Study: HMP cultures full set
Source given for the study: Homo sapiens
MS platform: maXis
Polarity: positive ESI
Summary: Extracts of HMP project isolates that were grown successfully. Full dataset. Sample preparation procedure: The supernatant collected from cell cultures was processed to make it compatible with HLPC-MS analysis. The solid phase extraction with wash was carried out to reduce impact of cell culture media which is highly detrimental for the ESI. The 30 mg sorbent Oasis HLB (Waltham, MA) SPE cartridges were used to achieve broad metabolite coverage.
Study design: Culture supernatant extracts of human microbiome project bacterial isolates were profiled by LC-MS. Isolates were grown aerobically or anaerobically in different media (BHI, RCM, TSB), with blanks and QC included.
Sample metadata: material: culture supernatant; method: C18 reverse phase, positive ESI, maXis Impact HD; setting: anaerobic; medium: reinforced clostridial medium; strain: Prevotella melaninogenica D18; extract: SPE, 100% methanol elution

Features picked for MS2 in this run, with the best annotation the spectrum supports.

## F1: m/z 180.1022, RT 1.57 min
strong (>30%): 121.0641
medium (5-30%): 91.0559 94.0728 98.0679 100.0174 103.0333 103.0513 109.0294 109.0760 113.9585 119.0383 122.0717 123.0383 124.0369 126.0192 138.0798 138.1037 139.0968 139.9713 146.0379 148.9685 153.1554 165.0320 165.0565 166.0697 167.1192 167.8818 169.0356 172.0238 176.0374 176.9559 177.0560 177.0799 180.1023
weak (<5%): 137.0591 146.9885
The ion is C10H14NO2+.
Fragment ions: 180.1023 precursor; 137.0591 C8H9O2+ (loss of C2H5N); 121.0641 C8H9O+ (loss of C2H5NO); 109.0294 C6H5O2+ (loss of C4H9N)

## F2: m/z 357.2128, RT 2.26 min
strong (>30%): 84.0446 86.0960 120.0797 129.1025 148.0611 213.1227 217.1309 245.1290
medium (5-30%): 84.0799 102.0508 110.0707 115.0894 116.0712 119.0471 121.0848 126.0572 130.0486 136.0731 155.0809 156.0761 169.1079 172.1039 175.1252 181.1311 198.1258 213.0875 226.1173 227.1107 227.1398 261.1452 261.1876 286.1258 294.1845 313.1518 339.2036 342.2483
C16H29N4O5+; most likely C16H28N4O5 as [M+H]+. No structure assigned.
Fragment ions: 339.2036 C16H27N4O4+ (loss of H2O); 313.1518 C13H21N4O5+ (loss of C3H8); 261.1452 C11H21N2O5+ (loss of C5H8N2); 245.1290 C14H17N2O2+; 227.1398 C11H19N2O3+; 226.1173 C10H16N3O3+; 213.1227 C10H17N2O3+; 213.0875 C9H13N2O4+; 181.1311 C5H17N4O3+; 169.1079 C7H13N4O+; 156.0761 C6H10N3O2+; 155.0809 C7H11N2O2+; 148.0611 C5H10NO4+; 129.1025 C6H13N2O+; 120.0797 C8H10N+; 119.0471 C6H5N3+•; 116.0712 C5H10NO2+; 110.0707 C5H8N3+; 86.0960 C5H12N+; 84.0799 C5H10N+; 84.0446 C4H6NO+

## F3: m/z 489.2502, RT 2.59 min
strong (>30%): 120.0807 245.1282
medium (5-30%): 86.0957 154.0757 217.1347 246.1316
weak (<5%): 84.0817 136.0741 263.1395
The ion is C28H33N4O4+. Likely class: Carboxylic acids and derivatives.
Fragment ions: 263.1395 C14H19N2O3+; 245.1282 C14H17N2O2+; 217.1347 C13H17N2O+; 120.0807 C8H10N+; 86.0957 C5H12N+; 84.0817 C5H10N+

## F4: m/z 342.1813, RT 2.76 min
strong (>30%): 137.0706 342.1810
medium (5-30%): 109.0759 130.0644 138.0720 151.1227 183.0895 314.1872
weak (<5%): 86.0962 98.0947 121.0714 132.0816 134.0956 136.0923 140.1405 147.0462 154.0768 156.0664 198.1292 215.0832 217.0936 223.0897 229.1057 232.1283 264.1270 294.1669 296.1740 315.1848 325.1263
Ion formula probably C19H24N3O3+.
Fragment ions: 342.1810 precursor; 314.1872 C18H24N3O2+ (loss of CO); 296.1740 C18H22N3O+ (loss of CH2O2); 215.0832 C12H11N2O2+; 198.1292 C14H16N+; 183.0895 C9H13NO3+•; 156.0664 C7H10NO3+; 151.1227 C9H15N2+; 137.0706 C7H9N2O+; 134.0956 C9H12N+; 132.0816 C9H10N+; 130.0644 C9H8N+; 109.0759 C6H9N2+; 86.0962 C5H12N+

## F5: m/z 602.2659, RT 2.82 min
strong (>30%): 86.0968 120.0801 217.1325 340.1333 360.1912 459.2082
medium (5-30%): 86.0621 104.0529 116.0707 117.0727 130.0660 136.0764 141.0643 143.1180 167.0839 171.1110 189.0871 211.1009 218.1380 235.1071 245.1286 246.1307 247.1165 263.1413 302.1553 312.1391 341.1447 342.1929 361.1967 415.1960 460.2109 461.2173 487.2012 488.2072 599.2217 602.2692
C29H40N5O7S+; most likely C29H39N5O7S as [M+H]+. No structure assigned. Likely class: Polypeptides.
Fragment ions: 602.2692 precursor; 461.2173 C26H29N4O4+; 340.1333 C15H22N3O4S+; 245.1286 C14H17N2O2+; 235.1071 C12H15N2O3+; 189.0871 C7H13N2O4+; 143.1180 C7H15N2O+; 136.0764 C8H10NO+; 130.0660 C9H8N+; 120.0801 C8H10N+; 116.0707 C5H10NO2+; 104.0529 C4H10NS+; 86.0968 C5H12N+
Ranked candidates for C29H39N5O7S [M+H]+: CSCCC(NC(=O)C1CCC(=O)N1)C(=O)N1CCCC1C(=O)NC(Cc1ccccc1)C(=O)N1CCCC1C(=O)O (in silico): 0.21; none of these: 0.79

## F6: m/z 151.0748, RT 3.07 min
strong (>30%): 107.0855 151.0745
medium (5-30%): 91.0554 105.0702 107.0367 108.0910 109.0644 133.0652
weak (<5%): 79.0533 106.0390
The ion is C9H11O2+. Likely class: Benzene and substituted derivatives.
Fragment ions: 151.0745 precursor; 133.0652 C9H9O+ (loss of H2O); 109.0644 C7H9O+ (loss of C2H2O); 107.0855 C8H11+ (loss of CO2); 105.0702 C8H9+ (loss of CH2O2); 91.0554 C7H7+ (loss of C2H4O2); 79.0533 C6H7+ (loss of C3H4O2)

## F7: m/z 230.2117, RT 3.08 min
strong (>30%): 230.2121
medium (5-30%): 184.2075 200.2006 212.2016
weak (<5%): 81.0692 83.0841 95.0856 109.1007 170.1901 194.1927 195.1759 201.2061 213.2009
C13H28NO2+; most likely C13H27NO2 as [M+H]+. No structure assigned.
Fragment ions: 230.2121 precursor; 212.2016 C13H26NO+ (loss of H2O); 200.2006 C12H26NO+ (loss of CH2O); 195.1759 C13H23O+ (loss of H2O + NH3); 184.2075 C12H26N+ (loss of CH2O2); 170.1901 C11H24N+ (loss of C2H4O2); 109.1007 C8H13+; 95.0856 C7H11+; 81.0692 C6H9+
Ranked candidates for C13H27NO2 [M+H]+: CCCCCCCCCCC(=O)C(N)CO (in silico): 0.14; none of these: 0.86

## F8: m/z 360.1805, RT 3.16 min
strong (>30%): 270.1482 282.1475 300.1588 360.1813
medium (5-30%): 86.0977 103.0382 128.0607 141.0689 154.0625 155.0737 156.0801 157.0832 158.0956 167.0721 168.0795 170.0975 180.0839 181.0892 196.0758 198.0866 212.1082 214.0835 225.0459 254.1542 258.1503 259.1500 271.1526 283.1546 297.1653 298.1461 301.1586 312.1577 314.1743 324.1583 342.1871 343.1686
C20H26NO5+; most likely C20H25NO5 as [M+H]+. No structure assigned.
Fragment ions: 360.1813 precursor; 324.1583 C20H22NO3+ (loss of 2 H2O); 314.1743 C19H24NO3+ (loss of CH2O2); 312.1577 C19H22NO3+ (loss of CH4O2); 300.1588 C18H22NO3+ (loss of C2H4O2); 298.1461 C18H20NO3+ (loss of C2H6O2); 283.1546 C15H23O5+ (loss of C5H3N); 282.1475 C18H20NO2+ (loss of C2H6O3); 270.1482 C17H20NO2+ (loss of C3H6O3); 258.1503 C16H20NO2+; 254.1542 C17H20NO+; 214.0835 C10H14O5+•; 212.1082 C14H14NO+; 196.0758 C13H10NO+; 181.0892 C13H11N+•; 170.0975 C12H12N+; 168.0795 C9H12O3+•; 167.0721 C12H9N+•; 158.0956 C11H12N+; 156.0801 C11H10N+; 155.0737 C11H9N+•; 154.0625 C8H10O3+•; 141.0689 C11H9+; 103.0382 C4H7O3+; 86.0977 C5H12N+

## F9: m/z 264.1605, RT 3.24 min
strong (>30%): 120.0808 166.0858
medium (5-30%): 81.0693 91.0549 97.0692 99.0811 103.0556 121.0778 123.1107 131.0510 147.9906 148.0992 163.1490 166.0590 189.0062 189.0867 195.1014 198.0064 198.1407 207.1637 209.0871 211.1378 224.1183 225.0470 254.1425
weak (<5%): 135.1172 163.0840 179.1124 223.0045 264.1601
C15H22NO3+; most likely C15H21NO3 as [M+H]+. No structure assigned. Likely class: Carboxylic acids and derivatives.
Fragment ions: 264.1601 precursor; 195.1014 C11H15O3+ (loss of C4H7N); 166.0858 C9H12NO2+ (loss of C6H10O); 163.1490 C12H19+; 135.1172 C10H15+; 120.0808 C8H10N+; 99.0811 C6H11O+; 91.0549 C7H7+; 81.0693 C6H9+
Ranked candidates for C15H21NO3 [M+H]+: 2-(4-methylpentanoylamino)-3-phenylpropanoic acid, CC(C)CCC(=O)NC(Cc1ccccc1)C(=O)O: 0.19; Phe-C6:0, CCCCCC(=O)NC(Cc1ccccc1)C(=O)O: 0.08; none of these: 0.73

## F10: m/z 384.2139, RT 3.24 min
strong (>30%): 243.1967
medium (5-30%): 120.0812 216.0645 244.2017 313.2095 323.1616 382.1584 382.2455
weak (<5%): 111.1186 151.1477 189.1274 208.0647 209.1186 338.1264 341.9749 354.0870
Fragments are those of a lysophosphatidylethanolamine. Mass fits LPE 11:0, C16H34NO7P, as [M+H]+.
Fragment ions: 323.1616 C14H28O6P+ (loss of C2H7NO); 243.1967 C14H27O3+; 216.0645 C5H15NO6P+; 209.1186 C12H17O3+; 189.1274 C13H17O+; 151.1477 C11H19+; 120.0812 C8H10N+

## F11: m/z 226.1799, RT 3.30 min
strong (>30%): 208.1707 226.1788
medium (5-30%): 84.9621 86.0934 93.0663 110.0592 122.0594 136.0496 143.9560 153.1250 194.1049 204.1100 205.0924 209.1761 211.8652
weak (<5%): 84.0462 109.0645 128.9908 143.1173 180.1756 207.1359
The ion is C13H24NO2+.
Fragment ions: 226.1788 precursor; 208.1707 C13H22NO+ (loss of H2O); 180.1756 C12H22N+ (loss of CH2O2); 122.0594 C7H8NO+; 110.0592 C6H8NO+; 109.0645 C7H9O+

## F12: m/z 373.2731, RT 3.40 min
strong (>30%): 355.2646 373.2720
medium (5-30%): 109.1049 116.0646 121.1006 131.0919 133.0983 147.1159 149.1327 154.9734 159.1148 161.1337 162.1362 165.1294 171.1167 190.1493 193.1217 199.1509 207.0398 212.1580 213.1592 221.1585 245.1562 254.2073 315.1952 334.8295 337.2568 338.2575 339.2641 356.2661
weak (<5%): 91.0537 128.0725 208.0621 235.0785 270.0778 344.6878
The ion is C24H37O3+. Likely class: Steroids and steroid derivatives.
Fragment ions: 373.2720 precursor; 355.2646 C24H35O2+ (loss of H2O); 315.1952 C20H27O3+ (loss of C4H10); 193.1217 C12H17O2+; 171.1167 C13H15+; 161.1337 C12H17+; 149.1327 C11H17+; 147.1159 C11H15+; 121.1006 C9H13+; 91.0537 C7H7+

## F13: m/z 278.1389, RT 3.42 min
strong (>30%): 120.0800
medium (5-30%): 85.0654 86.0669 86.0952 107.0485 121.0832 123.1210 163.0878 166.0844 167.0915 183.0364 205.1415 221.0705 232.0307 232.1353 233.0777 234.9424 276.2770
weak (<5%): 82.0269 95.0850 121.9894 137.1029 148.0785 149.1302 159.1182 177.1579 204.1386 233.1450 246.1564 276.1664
C15H20NO4+; most likely C15H19NO4 as [M+H]+. No structure assigned. Likely class: Carboxylic acids and derivatives.
Fragment ions: 204.1386 C13H18NO+ (loss of C2H2O3); 159.1182 C12H15+; 120.0800 C8H10N+; 107.0485 C7H7O+; 95.0850 C7H11+; 85.0654 C5H9O+

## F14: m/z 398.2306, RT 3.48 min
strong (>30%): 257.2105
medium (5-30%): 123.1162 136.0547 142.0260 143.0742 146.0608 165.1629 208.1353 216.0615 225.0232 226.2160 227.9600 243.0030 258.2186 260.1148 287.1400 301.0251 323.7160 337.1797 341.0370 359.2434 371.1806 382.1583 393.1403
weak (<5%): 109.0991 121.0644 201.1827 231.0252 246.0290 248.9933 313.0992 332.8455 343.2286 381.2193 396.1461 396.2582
LPE 12:0, C17H36NO7P, [M+H]+; lysophosphatidylethanolamine by its class-specific fragments.
Fragment ions: 337.1797 C15H30O6P+ (loss of C2H7NO); 287.1400 C14H24O4P+; 257.2105 C15H29O3+; 226.2160 C14H28NO+; 165.1629 C12H21+; 146.0608 C9H8NO+; 142.0260 C2H9NO4P+; 123.1162 C9H15+; 121.0644 C8H9O+

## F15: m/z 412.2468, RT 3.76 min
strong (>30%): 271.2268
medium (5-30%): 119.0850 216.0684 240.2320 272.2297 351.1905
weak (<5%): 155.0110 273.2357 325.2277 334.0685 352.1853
Fragments are those of a lysophosphatidylethanolamine. Mass fits LPE 13:0, C18H38NO7P, as [M+H]+.
Fragment ions: 271.2268 C16H31O3+; 240.2320 C15H30NO+; 155.0110 C3H8O5P+; 119.0850 C9H11+

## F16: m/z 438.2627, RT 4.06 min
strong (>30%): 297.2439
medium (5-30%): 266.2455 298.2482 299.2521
lysophosphatidylethanolamine; LPE 15:1; C20H40NO7P; [M+H]+.
Fragment ions: 297.2439 C18H33O3+

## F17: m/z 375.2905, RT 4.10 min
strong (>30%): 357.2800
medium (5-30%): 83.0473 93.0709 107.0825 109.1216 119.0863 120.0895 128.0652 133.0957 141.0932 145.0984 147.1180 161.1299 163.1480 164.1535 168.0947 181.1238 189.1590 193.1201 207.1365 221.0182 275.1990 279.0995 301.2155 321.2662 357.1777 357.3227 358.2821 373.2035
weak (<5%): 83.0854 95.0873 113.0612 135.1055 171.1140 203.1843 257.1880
The ion is C24H39O3+. Likely class: Steroids and steroid derivatives.
Fragment ions: 357.2800 C24H37O2+ (loss of H2O); 301.2155 C20H29O2+ (loss of C4H10O); 275.1990 C18H27O2+; 181.1238 C11H17O2+; 163.1480 C12H19+; 147.1180 C11H15+; 119.0863 C9H11+; 93.0709 C7H9+; 83.0854 C6H11+

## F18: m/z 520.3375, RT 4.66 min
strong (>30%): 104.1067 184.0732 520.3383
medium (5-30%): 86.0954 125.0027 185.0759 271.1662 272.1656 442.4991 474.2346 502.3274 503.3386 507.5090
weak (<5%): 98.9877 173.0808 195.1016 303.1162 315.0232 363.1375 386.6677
Fragments are those of a lysophosphatidylcholine. Mass fits LPC 18:2, C26H50NO7P, as [M+H]+.
Fragment ions: 520.3383 precursor; 502.3274 C26H49NO6P+ (loss of H2O); 272.1656 C17H22NO2+; 271.1662 C11H28O5P+; 195.1016 C11H15O3+; 184.0732 C5H15NO4P+; 173.0808 C8H13O4+; 104.1067 C5H14NO+; 86.0954 C5H12N+

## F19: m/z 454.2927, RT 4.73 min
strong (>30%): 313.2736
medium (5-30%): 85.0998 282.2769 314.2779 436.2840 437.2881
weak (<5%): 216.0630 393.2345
lysophosphatidylethanolamine; LPE 16:0; C21H44NO7P; [M+H]+. The spectrum gives chain length, not branching or attachment site.
Fragment ions: 436.2840 C21H43NO6P+ (loss of H2O); 313.2736 C19H37O3+; 216.0630 C5H15NO6P+

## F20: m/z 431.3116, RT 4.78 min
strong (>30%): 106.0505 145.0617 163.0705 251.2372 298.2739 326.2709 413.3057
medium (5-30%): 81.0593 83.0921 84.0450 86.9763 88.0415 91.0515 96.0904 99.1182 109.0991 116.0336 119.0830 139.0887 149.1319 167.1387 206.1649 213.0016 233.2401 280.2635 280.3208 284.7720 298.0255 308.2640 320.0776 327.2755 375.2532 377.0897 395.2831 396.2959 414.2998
C22H43N2O6+; most likely C22H42N2O6 as [M+H]+. No structure assigned. Likely class: Carboxylic acids and derivatives.
Fragment ions: 326.2709 C19H36NO3+; 298.2739 C18H36NO2+; 280.2635 C18H34NO+; 251.2372 C17H31O+; 163.0705 C5H11N2O4+; 149.1319 C11H17+; 145.0617 C5H9N2O3+; 116.0336 C4H6NO3+; 106.0505 C3H8NO3+; 91.0515 C2H7N2O2+; 84.0450 C4H6NO+
Ranked candidates for C22H42N2O6 [M+H]+: N-3-hydroxy-13-methyl-hexadecanoyl glycyl-serine, CC(C)CCCCCCCCCCCC(O)CC(=O)NCC(=O)NC(CO)C(=O)O: 0.46; CCCCCCCCCCCCCCC(O)CC(=O)NCC(=O)NC(CO)C(=O)O (in silico): 0.04; none of these: 0.50

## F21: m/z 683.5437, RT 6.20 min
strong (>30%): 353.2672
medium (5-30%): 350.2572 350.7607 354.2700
The ion is C38H76NaO8+.
